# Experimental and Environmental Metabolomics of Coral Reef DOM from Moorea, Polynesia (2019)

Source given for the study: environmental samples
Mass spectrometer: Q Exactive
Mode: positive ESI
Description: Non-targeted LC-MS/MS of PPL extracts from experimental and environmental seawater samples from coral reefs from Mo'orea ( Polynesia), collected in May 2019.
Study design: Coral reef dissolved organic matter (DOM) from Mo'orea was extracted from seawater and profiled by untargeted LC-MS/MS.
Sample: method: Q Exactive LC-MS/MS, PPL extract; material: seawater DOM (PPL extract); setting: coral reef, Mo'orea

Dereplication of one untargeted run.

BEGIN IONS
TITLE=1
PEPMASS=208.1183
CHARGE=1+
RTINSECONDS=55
99.044 100 C5H7O2+
81.034 39 C5H5O+
173.081 33 C8H13O4+ loss of H2O + NH3
141.055 32 C7H9O3+ loss of CH9NO2
111.044 30 C6H7O2+ loss of C2H11NO3
113.060 25 C6H9O2+ loss of C2H9NO3
144.066 25
97.029 23 C5H5O2+
85.029 23 C4H5O2+
159.065 23 C7H11O4+ loss of CH7NO
190.123 19
127.076 19 C7H11O2+ loss of CH7NO3
127.039 17 C6H7O3+ loss of C2H11NO2
95.049 16 C6H7O+
87.044 15 C4H7O2+
143.071 12 C7H11O3+ loss of CH7NO2
115.039 12 C5H7O3+ loss of C3H11NO2
190.086 12
83.049 11 C5H7O+
101.060 10 C5H9O2+
129.055 9 C6H9O3+ loss of C2H9NO2
191.092 7 C8H15O5+ loss of NH3
END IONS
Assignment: Composition C8H18NO5+; not identified further. Estimated probability 1.00.

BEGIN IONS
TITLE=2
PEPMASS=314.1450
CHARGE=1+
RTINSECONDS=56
97.029 100 C5H5O2+
133.050 79 C5H9O4+
87.044 64 C4H7O2+
115.039 64 C5H7O3+
136.062 44
85.029 42 C4H5O2+
147.065 24 C6H11O4+
129.055 24 C6H9O3+
211.060 23 C10H11O5+
103.039 21 C4H7O3+
111.044 21 C6H7O2+
99.044 18 C5H7O2+
169.050 18 C8H9O4+
297.104 16
127.039 14 C6H7O3+
296.115 13
187.060 12 C8H11O5+
75.044 12 C3H7O2+
229.070 11 C10H13O6+ loss of CH11NO3
109.029 11 C6H5O2+
139.039 10 C7H7O3+
243.085 9
END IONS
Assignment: Ion C11H24NO9+, likely [M+NH4]+ of C11H20O9; structure open. Estimated probability 0.97.

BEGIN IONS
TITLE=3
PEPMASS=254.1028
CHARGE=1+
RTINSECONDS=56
149.024 100 C8H5O3+
89.060 38 C4H9O2+
127.039 12 C6H7O3+
254.104 10 C12H16NO5+ (precursor)
236.090 5
141.055 5 C7H9O3+
236.056 5
169.050 4 C8H9O4+ loss of C4H7NO
237.075 4
109.028 4
101.023 4
85.029 4
223.109 4
90.063 3
99.044 3
87.044 3
126.091 3
187.060 3
208.096 3
236.130 3
97.029 3
111.044 2
END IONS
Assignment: Composition C12H16NO5+; not identified further. Estimated probability 0.99.
Ranked candidates for C12H12O5 [M+NH4]+: O=C1OCCOCCOC(=O)c2ccccc21 0.23; other 0.77

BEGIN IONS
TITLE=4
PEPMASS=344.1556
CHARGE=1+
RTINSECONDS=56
87.044 100 C4H7O2+
97.029 71 C5H5O2+
127.039 59 C6H7O3+
85.029 35 C4H5O2+
309.098 34
89.060 25 C4H9O2+
109.028 24 C6H5O2+
145.050 22 C6H9O4+
327.111 21
133.050 19 C5H9O4+
263.092 18
129.055 16 C6H9O3+
291.087 16
115.039 15 C5H7O3+
133.086 15 C6H13O3+
99.044 15 C5H7O2+
223.060 12
281.103 12
326.125 12
245.081 12
235.097 10
291.123 10
END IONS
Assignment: Ion C12H26NO10+, likely [M+NH4]+ of C12H22O10; structure open. Estimated probability 0.97.

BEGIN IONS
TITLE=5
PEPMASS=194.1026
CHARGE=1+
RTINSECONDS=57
127.039 100 C6H7O3+ loss of CH9NO2
99.044 79 C5H7O2+ loss of C2H9NO3
85.029 57 C4H5O2+
101.023 36 C4H5O3+ loss of C3H11NO2
194.103 35 C7H16NO5+ (precursor)
135.044 35
97.029 29 C5H5O2+ loss of C2H11NO3
129.055 26 C6H9O3+ loss of CH7NO2
145.050 26 C6H9O4+ loss of CH7NO
159.065 19 C7H11O4+ loss of H2O + NH3
176.107 15
81.034 10 C5H5O+
113.060 9 C6H9O2+ loss of CH7NO3
170.973 9
87.044 8 C4H7O2+
101.060 7 C5H9O2+ loss of C2H7NO3
115.039 7 C5H7O3+ loss of C2H9NO2
141.055 6 C7H9O3+ loss of 2 H2O + NH3
176.070 5
109.029 5 C6H5O2+ loss of CH11NO3
111.044 4 C6H7O2+ loss of CH9NO3
141.971 4
END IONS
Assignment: Ion C7H16NO5+, likely [M+NH4]+ of C7H12O5; structure open. Estimated probability 0.98.
